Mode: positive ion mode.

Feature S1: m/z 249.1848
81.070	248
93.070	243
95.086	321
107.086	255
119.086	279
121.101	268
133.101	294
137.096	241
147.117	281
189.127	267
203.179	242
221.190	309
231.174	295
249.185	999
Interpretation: The ion is C16H25O2+. Retention 571 s.
Peak assignments: m/z 81.070 C6H9+ loss of C10H16O2; m/z 93.070 C7H9+ loss of C9H16O2; m/z 95.086 C7H11+ loss of C9H14O2; m/z 107.086 C8H11+ loss of C8H14O2; m/z 119.086 C9H11+ loss of C7H14O2; m/z 137.096 C9H13O+ loss of C7H12O; m/z 147.117 C11H15+ loss of C5H10O2; m/z 189.127 C13H17O+ loss of C3H8O; m/z 203.179 C15H23+ loss of CH2O2; m/z 221.190 C15H25O+ loss of CO; m/z 231.174 C16H23O+ loss of H2O; m/z 249.185 precursor

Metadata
Source given for the study: environmental samples
Acquired on: Q Exactive
Time: 20 h
Material: seawater extracted on PPL resin
Storage ph: 2
Setting: coastal seawater pier
Dose: 10 ng
Treatment: xenobiotic mix spike
Title: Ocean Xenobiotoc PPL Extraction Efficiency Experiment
